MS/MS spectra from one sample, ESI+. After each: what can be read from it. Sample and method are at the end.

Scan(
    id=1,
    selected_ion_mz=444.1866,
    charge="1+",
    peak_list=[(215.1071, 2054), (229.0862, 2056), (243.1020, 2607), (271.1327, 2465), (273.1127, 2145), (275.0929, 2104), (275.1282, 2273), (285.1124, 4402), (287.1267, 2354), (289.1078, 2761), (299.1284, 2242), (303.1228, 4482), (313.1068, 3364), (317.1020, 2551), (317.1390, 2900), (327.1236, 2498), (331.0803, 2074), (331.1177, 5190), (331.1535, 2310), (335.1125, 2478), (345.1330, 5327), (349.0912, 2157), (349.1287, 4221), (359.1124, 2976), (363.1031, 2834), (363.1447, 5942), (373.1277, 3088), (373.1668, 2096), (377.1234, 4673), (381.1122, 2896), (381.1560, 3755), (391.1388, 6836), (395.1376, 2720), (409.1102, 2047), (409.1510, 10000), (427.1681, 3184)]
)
C20H30NO10+; most likely C20H26O10 as [M+NH4]+. No structure assigned. Elutes at 4.5 min.
Assigned peaks: 215.1071 C14H15O2+ | 229.0862 C14H13O3+ | 243.1020 C15H15O3+ | 271.1327 C17H19O3+ (C3H11NO7 lost) | 275.1282 C16H19O4+ (C4H11NO6 lost) | 285.1124 C17H17O4+ (C3H13NO6 lost) | 299.1284 C18H19O4+ (C2H11NO6 lost) | 303.1228 C17H19O5+ (C3H11NO5 lost) | 313.1068 C18H17O5+ (C2H13NO5 lost) | 317.1020 C17H17O6+ (C3H13NO4 lost) | 317.1390 C18H21O5+ (C2H9NO5 lost) | 327.1236 C19H19O5+ (CH11NO5 lost) | 331.0803 C17H15O7+ (C3H15NO3 lost) | 331.1177 C18H19O6+ (C2H11NO4 lost) | 331.1535 C19H23O5+ (CH7NO5 lost) | 335.1125 C17H19O7+ (C3H11NO3 lost) | 345.1330 C19H21O6+ (CH9NO4 lost) | 349.0912 C17H17O8+ (C3H13NO2 lost) | 349.1287 C18H21O7+ (C2H9NO3 lost) | 359.1124 C19H19O7+ (CH11NO3 lost) | 363.1447 C19H23O7+ (CH7NO3 lost) | 373.1277 C20H21O7+ (H9NO3 lost) | 377.1234 C19H21O8+ (CH9NO2 lost) | 381.1560 C19H25O8+ (CH5NO2 lost) | 391.1388 C20H23O8+ (2 H2O + NH3 lost) | 409.1510 C20H25O9+ (H2O + NH3 lost)

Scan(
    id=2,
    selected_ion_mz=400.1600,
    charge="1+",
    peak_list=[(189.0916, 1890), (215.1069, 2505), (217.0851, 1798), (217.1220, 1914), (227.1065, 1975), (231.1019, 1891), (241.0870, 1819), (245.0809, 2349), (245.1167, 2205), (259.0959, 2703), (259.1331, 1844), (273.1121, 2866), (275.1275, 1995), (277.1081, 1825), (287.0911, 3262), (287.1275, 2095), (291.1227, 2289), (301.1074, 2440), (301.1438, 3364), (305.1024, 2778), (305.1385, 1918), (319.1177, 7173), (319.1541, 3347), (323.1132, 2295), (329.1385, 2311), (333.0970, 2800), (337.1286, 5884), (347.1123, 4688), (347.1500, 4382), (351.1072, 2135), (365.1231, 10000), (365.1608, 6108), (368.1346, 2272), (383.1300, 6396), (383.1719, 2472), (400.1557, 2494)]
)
Ion formula C18H26NO9+; adduct and structure open. Elutes at 4.5 min.
Assigned peaks: 189.0916 C12H13O2+ | 215.1069 C14H15O2+ (C4H11NO7 lost) | 217.0851 C13H13O3+ (C5H13NO6 lost) | 217.1220 C14H17O2+ (C4H9NO7 lost) | 227.1065 C15H15O2+ (C3H11NO7 lost) | 231.1019 C14H15O3+ (C4H11NO6 lost) | 241.0870 C15H13O3+ (C3H13NO6 lost) | 245.1167 C15H17O3+ (C3H9NO6 lost) | 259.0959 C15H15O4+ (C3H11NO5 lost) | 259.1331 C16H19O3+ (C2H7NO6 lost) | 273.1121 C16H17O4+ (C2H9NO5 lost) | 275.1275 C16H19O4+ (C2H7NO5 lost) | 277.1081 C15H17O5+ (C3H9NO4 lost) | 287.0911 C16H15O5+ (C2H11NO4 lost) | 287.1275 C17H19O4+ (CH7NO5 lost) | 291.1227 C16H19O5+ (C2H7NO4 lost) | 301.1074 C17H17O5+ (CH9NO4 lost) | 305.1024 C16H17O6+ (C2H9NO3 lost) | 305.1385 C17H21O5+ (CH5NO4 lost) | 319.1177 C17H19O6+ (CH7NO3 lost) | 323.1132 C16H19O7+ (C2H7NO2 lost) | 333.0970 C17H17O7+ (CH9NO2 lost) | 337.1286 C17H21O7+ (CH5NO2 lost) | 347.1123 C18H19O7+ (2 H2O + NH3 lost) | 351.1072 C17H19O8+ (CH7NO lost) | 365.1231 C18H21O8+ (H2O + NH3 lost) | 368.1346 C17H22NO8+ (CH4O lost) | 400.1557 precursor

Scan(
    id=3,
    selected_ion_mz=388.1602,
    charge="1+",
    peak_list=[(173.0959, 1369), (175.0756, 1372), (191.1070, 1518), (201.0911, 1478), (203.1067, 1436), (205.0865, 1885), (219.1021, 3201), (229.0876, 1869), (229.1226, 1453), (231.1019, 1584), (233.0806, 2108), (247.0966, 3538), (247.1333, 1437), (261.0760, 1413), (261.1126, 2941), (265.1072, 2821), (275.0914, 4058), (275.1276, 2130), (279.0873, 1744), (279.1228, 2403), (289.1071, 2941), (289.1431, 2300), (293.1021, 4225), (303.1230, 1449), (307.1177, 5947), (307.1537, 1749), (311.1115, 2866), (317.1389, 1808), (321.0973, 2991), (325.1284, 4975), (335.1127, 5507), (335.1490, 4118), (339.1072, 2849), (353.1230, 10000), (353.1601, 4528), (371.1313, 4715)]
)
C17H26NO9+; most likely C17H22O9 as [M+NH4]+. No structure assigned. Class: Prenol lipids. Elutes at 4.5 min.
Assigned peaks: 173.0959 C12H13O+ | 175.0756 C11H11O2+ | 191.1070 C12H15O2+ (C5H11NO7 lost) | 201.0911 C13H13O2+ (C4H13NO7 lost) | 203.1067 C13H15O2+ (C4H11NO7 lost) | 205.0865 C12H13O3+ (C5H13NO6 lost) | 219.1021 C13H15O3+ (C4H11NO6 lost) | 229.1226 C15H17O2+ (C2H9NO7 lost) | 231.1019 C14H15O3+ (C3H11NO6 lost) | 247.0966 C14H15O4+ (C3H11NO5 lost) | 247.1333 C15H19O3+ (C2H7NO6 lost) | 261.0760 C14H13O5+ (C3H13NO4 lost) | 261.1126 C15H17O4+ (C2H9NO5 lost) | 265.1072 C14H17O5+ (C3H9NO4 lost) | 275.0914 C15H15O5+ (C2H11NO4 lost) | 275.1276 C16H19O4+ (CH7NO5 lost) | 279.0873 C14H15O6+ (C3H11NO3 lost) | 279.1228 C15H19O5+ (C2H7NO4 lost) | 289.1071 C16H17O5+ (CH9NO4 lost) | 293.1021 C15H17O6+ (C2H9NO3 lost) | 307.1177 C16H19O6+ (CH7NO3 lost) | 321.0973 C16H17O7+ (CH9NO2 lost) | 325.1284 C16H21O7+ (CH5NO2 lost) | 335.1127 C17H19O7+ (2 H2O + NH3 lost) | 339.1072 C16H19O8+ (CH7NO lost) | 353.1230 C17H21O8+ (H2O + NH3 lost)

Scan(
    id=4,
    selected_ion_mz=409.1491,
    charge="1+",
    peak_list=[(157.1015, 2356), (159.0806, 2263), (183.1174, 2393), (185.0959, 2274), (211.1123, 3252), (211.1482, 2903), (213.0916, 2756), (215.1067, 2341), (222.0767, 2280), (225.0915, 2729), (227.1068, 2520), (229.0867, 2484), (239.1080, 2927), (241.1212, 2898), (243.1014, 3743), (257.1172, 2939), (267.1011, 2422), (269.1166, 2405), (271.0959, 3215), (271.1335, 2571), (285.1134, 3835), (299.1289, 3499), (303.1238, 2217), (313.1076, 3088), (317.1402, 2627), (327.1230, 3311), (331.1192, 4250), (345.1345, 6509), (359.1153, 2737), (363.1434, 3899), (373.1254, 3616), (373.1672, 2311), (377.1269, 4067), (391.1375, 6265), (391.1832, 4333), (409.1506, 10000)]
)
C20H25O9+; most likely C20H24O9 as [M+H]+. No structure assigned. Elutes at 4.5 min.
Assigned peaks: 157.1015 C12H13+ | 159.0806 C11H11O+ | 183.1174 C14H15+ | 185.0959 C13H13O+ | 211.1123 C15H15O+ (C5H10O8 lost) | 211.1482 C16H19+ (C4H6O9 lost) | 213.0916 C14H13O2+ (C6H12O7 lost) | 215.1067 C14H15O2+ (C6H10O7 lost) | 225.0915 C15H13O2+ (C5H12O7 lost) | 227.1068 C15H15O2+ (C5H10O7 lost) | 229.0867 C14H13O3+ (C6H12O6 lost) | 243.1014 C15H15O3+ (C5H10O6 lost) | 257.1172 C16H17O3+ (C4H8O6 lost) | 267.1011 C17H15O3+ (C3H10O6 lost) | 269.1166 C17H17O3+ (C3H8O6 lost) | 271.0959 C16H15O4+ (C4H10O5 lost) | 271.1335 C17H19O3+ (C3H6O6 lost) | 285.1134 C17H17O4+ (C3H8O5 lost) | 299.1289 C18H19O4+ (C2H6O5 lost) | 303.1238 C17H19O5+ (C3H6O4 lost) | 313.1076 C18H17O5+ (C2H8O4 lost) | 327.1230 C19H19O5+ (CH6O4 lost) | 331.1192 C18H19O6+ (C2H6O3 lost) | 345.1345 C19H21O6+ (CH2O2 + H2O lost) | 363.1434 C19H23O7+ (CH2O2 lost) | 391.1375 C20H23O8+ (H2O lost) | 409.1506 precursor

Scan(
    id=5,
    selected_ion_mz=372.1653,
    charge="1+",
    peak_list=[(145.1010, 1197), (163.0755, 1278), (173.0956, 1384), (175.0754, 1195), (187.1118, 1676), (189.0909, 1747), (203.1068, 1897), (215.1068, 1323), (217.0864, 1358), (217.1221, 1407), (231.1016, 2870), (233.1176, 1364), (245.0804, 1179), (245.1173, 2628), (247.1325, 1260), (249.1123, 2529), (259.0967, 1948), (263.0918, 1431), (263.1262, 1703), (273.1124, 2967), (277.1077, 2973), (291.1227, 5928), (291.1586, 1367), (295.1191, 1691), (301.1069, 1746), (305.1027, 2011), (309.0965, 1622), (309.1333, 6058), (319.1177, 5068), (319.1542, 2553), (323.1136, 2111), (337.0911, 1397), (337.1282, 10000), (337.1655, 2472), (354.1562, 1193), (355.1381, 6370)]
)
Ion formula C17H26NO8+; adduct and structure open. Elutes at 4.5 min.
Assigned peaks: 145.1010 C11H13+ | 163.0755 C10H11O2+ | 173.0956 C12H13O+ (C5H13NO7 lost) | 175.0754 C11H11O2+ (C6H15NO6 lost) | 187.1118 C13H15O+ (C4H11NO7 lost) | 189.0909 C12H13O2+ (C5H13NO6 lost) | 203.1068 C13H15O2+ (C4H11NO6 lost) | 215.1068 C14H15O2+ (C3H11NO6 lost) | 217.1221 C14H17O2+ (C3H9NO6 lost) | 231.1016 C14H15O3+ (C3H11NO5 lost) | 233.1176 C14H17O3+ (C3H9NO5 lost) | 245.0804 C14H13O4+ (C3H13NO4 lost) | 245.1173 C15H17O3+ (C2H9NO5 lost) | 247.1325 C15H19O3+ (C2H7NO5 lost) | 249.1123 C14H17O4+ (C3H9NO4 lost) | 259.0967 C15H15O4+ (C2H11NO4 lost) | 263.0918 C14H15O5+ (C3H11NO3 lost) | 273.1124 C16H17O4+ (CH9NO4 lost) | 277.1077 C15H17O5+ (C2H9NO3 lost) | 291.1227 C16H19O5+ (CH7NO3 lost) | 301.1069 C17H17O5+ (H9NO3 lost) | 305.1027 C16H17O6+ (CH9NO2 lost) | 309.0965 C15H17O7+ (C2H9NO lost) | 309.1333 C16H21O6+ (CH5NO2 lost) | 319.1177 C17H19O6+ (2 H2O + NH3 lost) | 323.1136 C16H19O7+ (CH7NO lost) | 337.1282 C17H21O7+ (H2O + NH3 lost) | 354.1562 C17H24NO7+ (H2O lost) | 355.1381 C17H23O8+ (NH3 lost)

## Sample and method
Source given for the study: environmental samples
Acquired on: Q Exactive
Preparation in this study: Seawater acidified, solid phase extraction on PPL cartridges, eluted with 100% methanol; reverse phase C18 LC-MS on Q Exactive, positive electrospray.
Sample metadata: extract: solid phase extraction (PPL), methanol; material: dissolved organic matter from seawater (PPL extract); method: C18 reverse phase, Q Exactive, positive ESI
Study: Lab ETNP 2017 and 2018
